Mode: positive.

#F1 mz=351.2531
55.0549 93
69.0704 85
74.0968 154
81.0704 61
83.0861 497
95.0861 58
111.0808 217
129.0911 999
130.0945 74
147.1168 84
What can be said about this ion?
Likely formula C21H34O4 ([M+H]+, ion C21H35O4+). Estimated probability 0.93. It comes off at 5.8 min.
Peaks: 55.0549 = C4H7+; 69.0704 = C5H9+; 81.0704 = C6H9+; 83.0861 = C6H11+; 95.0861 = C7H11+; 111.0808 = C7H11O+; 129.0911 = C7H13O2+; 147.1168 = C11H15+

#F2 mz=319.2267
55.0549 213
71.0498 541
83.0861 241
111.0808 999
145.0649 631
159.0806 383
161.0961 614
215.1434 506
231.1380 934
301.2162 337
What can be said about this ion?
Ion formula C20H31O3+; adduct and structure open. Estimated probability 0.99. It comes off at 8.5 min.
Peaks: 55.0549 = C4H7+; 71.0498 = C4H7O+; 83.0861 = C6H11+; 111.0808 = C7H11O+; 145.0649 = C10H9O+; 159.0806 = C11H11O+; 161.0961 = C11H13O+; 215.1434 = C15H19O+; 231.1380 = C15H19O2+ loss of C5H12O; 301.2162 = C20H29O2+ loss of H2O

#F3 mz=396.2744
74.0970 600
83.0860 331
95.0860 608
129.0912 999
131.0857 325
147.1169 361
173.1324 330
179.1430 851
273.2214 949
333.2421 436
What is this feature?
Ion formula C22H38NO5+; adduct and structure open. Estimated probability 0.99. It comes off at 8.1 min.
Peaks: 83.0860 = C6H11+; 95.0860 = C7H11+; 129.0912 = C7H13O2+; 131.0857 = C10H11+; 147.1169 = C11H15+; 173.1324 = C13H17+; 179.1430 = C12H19O+; 273.2214 = C19H29O+

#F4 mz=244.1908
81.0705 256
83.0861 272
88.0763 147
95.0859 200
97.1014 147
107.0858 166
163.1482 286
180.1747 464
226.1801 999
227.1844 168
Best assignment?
Likely formula C13H25NO3 ([M+H]+, ion C13H26NO3+). Estimated probability 0.96. It comes off at 5.5 min.
Peaks: 81.0705 = C6H9+; 83.0861 = C6H11+; 88.0763 = C4H10NO+; 95.0859 = C7H11+; 97.1014 = C7H13+; 107.0858 = C8H11+; 163.1482 = C12H19+ loss of CH7NO3; 180.1747 = C12H22N+ loss of CH2O2 + H2O; 226.1801 = C13H24NO2+ loss of H2O
Ranked candidates for C13H25NO3 [M+H]+: 13-amino-13-oxotridecanoic acid, NC(=O)CCCCCCCCCCCC(=O)O (in silico) 21%; something else 79%

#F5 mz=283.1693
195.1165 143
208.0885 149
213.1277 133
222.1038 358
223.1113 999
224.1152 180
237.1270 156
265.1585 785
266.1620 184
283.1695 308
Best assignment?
Ion formula C19H23O2+; adduct and structure open. Estimated probability 1.00. It comes off at 9.1 min.
Peaks: 195.1165 = C15H15+ loss of C4H8O2; 208.0885 = C15H12O+•; 213.1277 = C15H17O+ loss of C4H6O; 222.1038 = C16H14O+•; 223.1113 = C16H15O+ loss of C3H8O; 237.1270 = C17H17O+ loss of C2H6O; 265.1585 = C19H21O+ loss of H2O; 283.1695 = C19H23O2+ precursor

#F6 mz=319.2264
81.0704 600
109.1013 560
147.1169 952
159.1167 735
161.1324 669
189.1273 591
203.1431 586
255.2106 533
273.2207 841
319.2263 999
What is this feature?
Ion formula C20H31O3+; adduct and structure open. Estimated probability 0.99. It comes off at 7.2 min.
Peaks: 81.0704 = C6H9+; 109.1013 = C8H13+; 147.1169 = C11H15+; 159.1167 = C12H15+; 161.1324 = C12H17+; 189.1273 = C13H17O+; 203.1431 = C14H19O+; 255.2106 = C19H27+ loss of CH2O2 + H2O; 319.2263 = C20H31O3+ precursor

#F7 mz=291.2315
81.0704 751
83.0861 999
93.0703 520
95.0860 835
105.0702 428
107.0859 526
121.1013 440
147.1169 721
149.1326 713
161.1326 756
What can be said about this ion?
Ion formula C19H31O2+; adduct and structure open. Estimated probability 1.00. It comes off at 7.2 min.
Peaks: 81.0704 = C6H9+; 83.0861 = C6H11+; 93.0703 = C7H9+; 95.0860 = C7H11+; 105.0702 = C8H9+; 107.0859 = C8H11+; 121.1013 = C9H13+; 147.1169 = C11H15+; 149.1326 = C11H17+; 161.1326 = C12H17+

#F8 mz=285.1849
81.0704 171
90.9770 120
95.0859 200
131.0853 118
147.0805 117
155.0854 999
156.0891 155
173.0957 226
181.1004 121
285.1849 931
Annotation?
Ion formula C19H25O2+; adduct and structure open. Estimated probability 1.00. It comes off at 7.8 min.
Peaks: 81.0704 = C6H9+; 95.0859 = C7H11+; 131.0853 = C10H11+; 147.0805 = C10H11O+; 155.0854 = C12H11+; 173.0957 = C12H13O+; 285.1849 = C19H25O2+ precursor

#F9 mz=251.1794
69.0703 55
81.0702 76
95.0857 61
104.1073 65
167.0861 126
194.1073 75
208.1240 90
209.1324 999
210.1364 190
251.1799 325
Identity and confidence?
Ion formula C19H23+; adduct and structure open. Estimated probability 1.00. It comes off at 8.8 min.
Peaks: 69.0703 = C5H9+; 81.0702 = C6H9+; 95.0857 = C7H11+; 167.0861 = C13H11+ loss of C6H12; 209.1324 = C16H17+ loss of C3H6; 251.1799 = C19H23+ precursor

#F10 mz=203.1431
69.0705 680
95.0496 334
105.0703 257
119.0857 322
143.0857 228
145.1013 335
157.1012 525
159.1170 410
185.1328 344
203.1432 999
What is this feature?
Ion formula C14H19O+; adduct and structure open. Estimated probability 1.00. It comes off at 8.4 min.
Peaks: 69.0705 = C5H9+; 95.0496 = C6H7O+; 105.0703 = C8H9+ loss of C6H10O; 119.0857 = C9H11+ loss of C5H8O; 143.0857 = C11H11+ loss of C3H8O; 145.1013 = C11H13+ loss of C3H6O; 157.1012 = C12H13+ loss of C2H6O; 159.1170 = C12H15+ loss of C2H4O; 185.1328 = C14H17+ loss of H2O; 203.1432 = C14H19O+ precursor

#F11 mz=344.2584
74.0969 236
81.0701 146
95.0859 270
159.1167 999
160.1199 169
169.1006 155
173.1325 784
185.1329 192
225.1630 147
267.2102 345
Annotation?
Likely formula C22H33NO2 ([M+H]+, ion C22H34NO2+). Class: Prenol lipids. Estimated probability 0.95. It comes off at 8.0 min.
Peaks: 74.0969 = C4H12N+; 81.0701 = C6H9+; 95.0859 = C7H11+; 159.1167 = C12H15+; 169.1006 = C13H13+; 173.1325 = C13H17+; 185.1329 = C14H17+

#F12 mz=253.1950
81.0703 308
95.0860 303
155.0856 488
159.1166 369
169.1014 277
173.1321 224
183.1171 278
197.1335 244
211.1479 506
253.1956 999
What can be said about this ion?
Ion formula C19H25+; adduct and structure open. Estimated probability 1.00. It comes off at 8.7 min.
Peaks: 81.0703 = C6H9+; 95.0860 = C7H11+; 155.0856 = C12H11+ loss of C7H14; 159.1166 = C12H15+ loss of C7H10; 169.1014 = C13H13+ loss of C6H12; 173.1321 = C13H17+ loss of C6H8; 183.1171 = C14H15+ loss of C5H10; 197.1335 = C15H17+ loss of C4H8; 211.1479 = C16H19+ loss of C3H6; 253.1956 = C19H25+ precursor

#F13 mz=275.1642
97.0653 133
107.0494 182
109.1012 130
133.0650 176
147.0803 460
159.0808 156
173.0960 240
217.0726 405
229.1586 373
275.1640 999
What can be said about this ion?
Likely formula C17H22O3 ([M+H]+, ion C17H23O3+). Estimated probability 0.96. It comes off at 6.0 min.
Peaks: 97.0653 = C6H9O+; 107.0494 = C7H7O+; 109.1012 = C8H13+; 133.0650 = C9H9O+; 147.0803 = C10H11O+; 159.0808 = C11H11O+; 173.0960 = C12H13O+; 229.1586 = C16H21O+ loss of CH2O2; 275.1640 = C17H23O3+ precursor
Ranked candidates for C17H22O3 [M+H]+: Podocarpic acid, CC1(C(=O)O)CCCC2(C)c3cc(O)ccc3CCC12 54%; 13-Hydroxy-8,11,13-podocarpatrien-18-oic acid, CC1(C(=O)O)CCCC2(C)c3ccc(O)cc3CCC12 9%; CC12CCC(=O)C=C1CCC1C2=CCCC1(C)C(=O)O 7%; something else 30%

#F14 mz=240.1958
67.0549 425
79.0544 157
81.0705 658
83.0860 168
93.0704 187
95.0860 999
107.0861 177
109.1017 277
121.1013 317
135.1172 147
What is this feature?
Ion formula C14H26NO2+; adduct and structure open. Estimated probability 0.99. It comes off at 6.5 min.
Peaks: 67.0549 = C5H7+; 79.0544 = C6H7+; 81.0705 = C6H9+; 83.0860 = C6H11+; 93.0704 = C7H9+; 95.0860 = C7H11+; 107.0861 = C8H11+; 109.1017 = C8H13+; 121.1013 = C9H13+; 135.1172 = C10H15+

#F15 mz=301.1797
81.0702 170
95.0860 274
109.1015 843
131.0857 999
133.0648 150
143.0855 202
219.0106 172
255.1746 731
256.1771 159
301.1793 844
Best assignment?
Ion formula C19H25O3+; adduct and structure open. Class: Prenol lipids. Estimated probability 1.00. It comes off at 7.6 min.
Peaks: 81.0702 = C6H9+; 95.0860 = C7H11+; 109.1015 = C8H13+; 131.0857 = C10H11+; 133.0648 = C9H9O+; 143.0855 = C11H11+; 255.1746 = C18H23O+ loss of CH2O2; 301.1793 = C19H25O3+ precursor

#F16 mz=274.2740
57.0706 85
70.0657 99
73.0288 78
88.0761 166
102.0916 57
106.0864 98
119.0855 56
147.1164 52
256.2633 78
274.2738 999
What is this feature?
Ion formula C16H36NO2+; adduct and structure open. Estimated probability 1.00. It comes off at 8.9 min.
Peaks: 57.0706 = C4H9+; 73.0288 = C3H5O2+; 256.2633 = C16H34NO+ loss of H2O; 274.2738 = C16H36NO2+ precursor

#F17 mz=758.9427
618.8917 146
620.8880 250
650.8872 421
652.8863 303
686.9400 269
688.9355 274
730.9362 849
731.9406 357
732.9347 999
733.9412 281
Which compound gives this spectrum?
No annotation. It comes off at 7.9 min.

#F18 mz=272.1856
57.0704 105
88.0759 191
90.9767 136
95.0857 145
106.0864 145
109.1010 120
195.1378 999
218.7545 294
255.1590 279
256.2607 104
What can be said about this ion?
Likely formula C14H22O4 ([M+NH4]+, ion C14H26NO4+). Estimated probability 0.98. It comes off at 6.2 min.
Peaks: 57.0704 = C4H9+; 95.0857 = C7H11+; 109.1010 = C8H13+; 195.1378 = C12H19O2+ loss of C2H7NO2; 255.1590 = C14H23O4+ loss of NH3

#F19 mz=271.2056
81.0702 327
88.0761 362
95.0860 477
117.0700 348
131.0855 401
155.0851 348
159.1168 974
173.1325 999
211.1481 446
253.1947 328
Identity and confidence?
Ion formula C19H27O+; adduct and structure open. Estimated probability 1.00. It comes off at 8.5 min.
Peaks: 81.0702 = C6H9+; 95.0860 = C7H11+; 117.0700 = C9H9+; 131.0855 = C10H11+; 155.0851 = C12H11+; 159.1168 = C12H15+; 173.1325 = C13H17+ loss of C6H10O; 211.1481 = C16H19+ loss of C3H8O; 253.1947 = C19H25+ loss of H2O

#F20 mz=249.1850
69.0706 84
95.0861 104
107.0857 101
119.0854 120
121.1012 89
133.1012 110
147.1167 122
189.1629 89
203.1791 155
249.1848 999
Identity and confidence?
Ion formula C16H25O2+; adduct and structure open. Estimated probability 1.00. It comes off at 8.9 min.
Peaks: 69.0706 = C5H9+; 95.0861 = C7H11+; 107.0857 = C8H11+; 119.0854 = C9H11+; 121.1012 = C9H13+; 133.1012 = C10H13+; 147.1167 = C11H15+; 203.1791 = C15H23+ loss of CH2O2; 249.1848 = C16H25O2+ precursor

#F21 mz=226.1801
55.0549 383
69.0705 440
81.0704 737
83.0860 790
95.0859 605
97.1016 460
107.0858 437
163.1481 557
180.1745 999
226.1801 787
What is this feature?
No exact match. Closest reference: FA 13:1;O2 ([M+H-H2O]+ 227.1642), shifted by -0.9840 (+HN -O). 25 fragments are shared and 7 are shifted. Ion formula C13H24NO2+. Suggests O replaced by NH (such as acid to amide). The scaffold is a hypothesis. It comes off at 5.5 min.
Peaks: 55.0549 = C4H7+; 69.0705 = C5H9+; 81.0704 = C6H9+; 83.0860 = C6H11+; 95.0859 = C7H11+; 97.1016 = C7H13+; 107.0858 = C8H11+; 163.1481 = C12H19+ loss of CH5NO2; 180.1745 = C12H22N+ loss of CH2O2; 226.1801 = C13H24NO2+ precursor

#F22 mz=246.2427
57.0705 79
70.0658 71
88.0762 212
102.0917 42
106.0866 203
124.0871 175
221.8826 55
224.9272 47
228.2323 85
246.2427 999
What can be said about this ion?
Ion formula C14H32NO2+; adduct and structure open. Class: Fatty Acyls. Estimated probability 1.00. It comes off at 5.3 min.
Peaks: 57.0705 = C4H9+; 228.2323 = C14H30NO+ loss of H2O; 246.2427 = C14H32NO2+ precursor

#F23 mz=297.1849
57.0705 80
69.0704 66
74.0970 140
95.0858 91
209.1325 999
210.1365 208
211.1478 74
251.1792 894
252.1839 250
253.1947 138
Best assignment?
Ion formula C20H25O2+; adduct and structure open. Estimated probability 1.00. It comes off at 8.8 min.
Peaks: 57.0705 = C4H9+; 69.0704 = C5H9+; 95.0858 = C7H11+; 209.1325 = C16H17+ loss of C4H8O2; 211.1478 = C16H19+ loss of C4H6O2; 251.1792 = C19H23+ loss of CH2O2; 253.1947 = C19H25+ loss of CO2

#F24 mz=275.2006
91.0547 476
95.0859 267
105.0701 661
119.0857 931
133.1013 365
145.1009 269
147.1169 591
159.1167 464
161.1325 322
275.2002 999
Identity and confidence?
Ion formula C18H27O2+; adduct and structure open. Class: Fatty Acyls. Estimated probability 1.00. It comes off at 8.3 min.
Peaks: 91.0547 = C7H7+; 95.0859 = C7H11+; 105.0701 = C8H9+; 119.0857 = C9H11+; 133.1013 = C10H13+; 145.1009 = C11H13+; 147.1169 = C11H15+; 159.1167 = C12H15+; 161.1325 = C12H17+; 275.2002 = C18H27O2+ precursor

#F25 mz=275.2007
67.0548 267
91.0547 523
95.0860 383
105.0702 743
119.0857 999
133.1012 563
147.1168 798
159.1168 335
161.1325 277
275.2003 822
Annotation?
Ion formula C18H27O2+; adduct and structure open. Class: Fatty Acyls. Estimated probability 1.00. It comes off at 9.0 min.
Peaks: 67.0548 = C5H7+; 91.0547 = C7H7+; 95.0860 = C7H11+; 105.0702 = C8H9+; 119.0857 = C9H11+; 133.1012 = C10H13+; 147.1168 = C11H15+; 159.1168 = C12H15+; 161.1325 = C12H17+; 275.2003 = C18H27O2+ precursor

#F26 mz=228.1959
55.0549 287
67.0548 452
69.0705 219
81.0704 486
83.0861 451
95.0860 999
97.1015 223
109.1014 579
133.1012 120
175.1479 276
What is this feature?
Ion formula C13H26NO2+; adduct and structure open. Estimated probability 1.00. It comes off at 6.2 min.
Peaks: 55.0549 = C4H7+; 67.0548 = C5H7+; 69.0705 = C5H9+; 81.0704 = C6H9+; 83.0861 = C6H11+; 95.0860 = C7H11+; 97.1015 = C7H13+; 109.1014 = C8H13+; 133.1012 = C10H13+ loss of C3H13NO2; 175.1479 = C13H19+ loss of 2 H2O + NH3

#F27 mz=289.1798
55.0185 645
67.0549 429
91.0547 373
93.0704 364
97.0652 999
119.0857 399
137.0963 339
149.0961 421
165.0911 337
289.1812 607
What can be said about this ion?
Ion formula C18H25O3+; adduct and structure open. Estimated probability 0.99. It comes off at 8.8 min.
Peaks: 55.0185 = C3H3O+; 67.0549 = C5H7+; 91.0547 = C7H7+; 93.0704 = C7H9+; 97.0652 = C6H9O+; 119.0857 = C9H11+; 137.0963 = C9H13O+; 149.0961 = C10H13O+; 165.0911 = C10H13O2+; 289.1812 = C18H25O3+ precursor

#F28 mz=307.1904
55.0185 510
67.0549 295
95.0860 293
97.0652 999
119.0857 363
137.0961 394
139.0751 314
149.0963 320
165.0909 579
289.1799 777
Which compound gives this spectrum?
Ion formula C18H27O4+; adduct and structure open. Estimated probability 0.99. It comes off at 8.8 min.
Peaks: 55.0185 = C3H3O+; 67.0549 = C5H7+; 95.0860 = C7H11+; 97.0652 = C6H9O+; 119.0857 = C9H11+; 137.0961 = C9H13O+; 139.0751 = C8H11O2+; 149.0963 = C10H13O+; 165.0909 = C10H13O2+; 289.1799 = C18H25O3+ loss of H2O

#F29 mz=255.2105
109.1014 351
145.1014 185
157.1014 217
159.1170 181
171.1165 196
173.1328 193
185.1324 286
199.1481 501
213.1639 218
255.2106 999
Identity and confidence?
Ion formula C19H27+; adduct and structure open. Estimated probability 1.00. It comes off at 7.2 min.
Peaks: 109.1014 = C8H13+; 145.1014 = C11H13+; 157.1014 = C12H13+ loss of C7H14; 159.1170 = C12H15+ loss of C7H12; 171.1165 = C13H15+ loss of C6H12; 173.1328 = C13H17+ loss of C6H10; 185.1324 = C14H17+ loss of C5H10; 199.1481 = C15H19+ loss of C4H8; 213.1639 = C16H21+ loss of C3H6; 255.2106 = C19H27+ precursor

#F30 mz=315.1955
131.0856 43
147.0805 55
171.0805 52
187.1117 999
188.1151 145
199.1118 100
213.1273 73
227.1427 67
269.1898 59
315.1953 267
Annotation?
1,4a-dimethyl-9-oxo-7-propan-2-yl-3,4,10,10a-tetrahydro-2H-phenanthrene-1-carboxylic acid, C20H26O3, [M+H]+, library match (level 2). SMILES CC(C)c1ccc2c(c1)C(=O)CC1C(C)(C(=O)O)CCCC21C. Compound class: Prenol lipids. It comes off at 8.8 min.
Peaks: 131.0856 = C10H11+; 147.0805 = C10H11O+; 171.0805 = C12H11O+; 187.1117 = C13H15O+; 199.1118 = C14H15O+; 213.1273 = C15H17O+; 227.1427 = C16H19O+ loss of C4H8O2; 269.1898 = C19H25O+ loss of CH2O2; 315.1953 = C20H27O3+ precursor

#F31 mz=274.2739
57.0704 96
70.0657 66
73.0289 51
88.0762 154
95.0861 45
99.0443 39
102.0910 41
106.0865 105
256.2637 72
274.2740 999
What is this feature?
Ion formula C16H36NO2+; adduct and structure open. Estimated probability 1.00. It comes off at 7.7 min.
Peaks: 57.0704 = C4H9+; 73.0289 = C3H5O2+; 95.0861 = C7H11+; 256.2637 = C16H34NO+ loss of H2O; 274.2740 = C16H36NO2+ precursor

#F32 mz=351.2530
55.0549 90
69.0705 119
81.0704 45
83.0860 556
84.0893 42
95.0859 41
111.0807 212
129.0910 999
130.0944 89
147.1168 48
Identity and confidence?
Likely formula C21H34O4 ([M+H]+, ion C21H35O4+). Estimated probability 0.92. It comes off at 7.2 min.
Peaks: 55.0549 = C4H7+; 69.0705 = C5H9+; 81.0704 = C6H9+; 83.0860 = C6H11+; 95.0859 = C7H11+; 111.0807 = C7H11O+; 129.0910 = C7H13O2+; 147.1168 = C11H15+

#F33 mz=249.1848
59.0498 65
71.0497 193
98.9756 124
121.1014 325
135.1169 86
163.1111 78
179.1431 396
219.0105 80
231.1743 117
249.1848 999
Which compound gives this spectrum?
Ion formula C16H25O2+; adduct and structure open. Estimated probability 0.99. It comes off at 8.1 min.
Peaks: 59.0498 = C3H7O+; 71.0497 = C4H7O+; 121.1014 = C9H13+; 135.1169 = C10H15+; 179.1431 = C12H19O+ loss of C4H6O; 231.1743 = C16H23O+ loss of H2O; 249.1848 = C16H25O2+ precursor

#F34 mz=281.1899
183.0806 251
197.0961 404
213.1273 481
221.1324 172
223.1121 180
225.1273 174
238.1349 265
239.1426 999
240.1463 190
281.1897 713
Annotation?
Ion formula C20H25O+; adduct and structure open. Estimated probability 1.00. It comes off at 8.7 min.
Peaks: 183.0806 = C13H11O+ loss of C7H14; 197.0961 = C14H13O+ loss of C6H12; 213.1273 = C15H17O+ loss of C5H8; 221.1324 = C17H17+ loss of C3H8O; 223.1121 = C16H15O+ loss of C4H10; 225.1273 = C16H17O+ loss of C4H8; 238.1349 = C17H18O+•; 239.1426 = C17H19O+ loss of C3H6; 281.1897 = C20H25O+ precursor

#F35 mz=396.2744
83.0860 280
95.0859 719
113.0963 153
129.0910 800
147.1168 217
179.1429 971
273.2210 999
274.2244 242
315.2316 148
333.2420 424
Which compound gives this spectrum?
Likely formula C22H34O5 ([M+NH4]+, ion C22H38NO5+). Estimated probability 0.98. It comes off at 8.8 min.
Peaks: 83.0860 = C6H11+; 95.0859 = C7H11+; 113.0963 = C7H13O+; 129.0910 = C7H13O2+; 147.1168 = C11H15+; 179.1429 = C12H19O+; 273.2210 = C19H29O+; 315.2316 = C21H31O2+ loss of CH7NO3

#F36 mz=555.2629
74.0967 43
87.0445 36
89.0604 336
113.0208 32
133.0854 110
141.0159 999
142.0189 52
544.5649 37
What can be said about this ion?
No annotation. It comes off at 4.6 min.

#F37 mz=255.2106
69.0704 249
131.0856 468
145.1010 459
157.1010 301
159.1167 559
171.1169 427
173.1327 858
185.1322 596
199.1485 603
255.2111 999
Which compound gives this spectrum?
Ion formula C19H27+; adduct and structure open. Estimated probability 1.00. It comes off at 8.1 min.
Peaks: 69.0704 = C5H9+; 131.0856 = C10H11+; 145.1010 = C11H13+; 157.1010 = C12H13+ loss of C7H14; 159.1167 = C12H15+ loss of C7H12; 171.1169 = C13H15+ loss of C6H12; 173.1327 = C13H17+ loss of C6H10; 185.1322 = C14H17+ loss of C5H10; 199.1485 = C15H19+ loss of C4H8; 255.2111 = C19H27+ precursor

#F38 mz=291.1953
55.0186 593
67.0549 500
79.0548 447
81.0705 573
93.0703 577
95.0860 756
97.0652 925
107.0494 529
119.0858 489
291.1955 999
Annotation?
Ion formula C18H27O3+; adduct and structure open. Estimated probability 1.00. It comes off at 8.7 min.
Peaks: 55.0186 = C3H3O+; 67.0549 = C5H7+; 79.0548 = C6H7+; 81.0705 = C6H9+; 93.0703 = C7H9+; 95.0860 = C7H11+; 97.0652 = C6H9O+; 107.0494 = C7H7O+; 119.0858 = C9H11+; 291.1955 = C18H27O3+ precursor

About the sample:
Source given for the study: environmental samples
Acquired on: Q Exactive HF
Preparation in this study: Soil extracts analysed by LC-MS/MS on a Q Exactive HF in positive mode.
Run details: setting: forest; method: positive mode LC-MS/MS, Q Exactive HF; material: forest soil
Study: Tuebingen Forest Soil Meta-Metabolome
Keywords: Soil, Meta-Metabolome
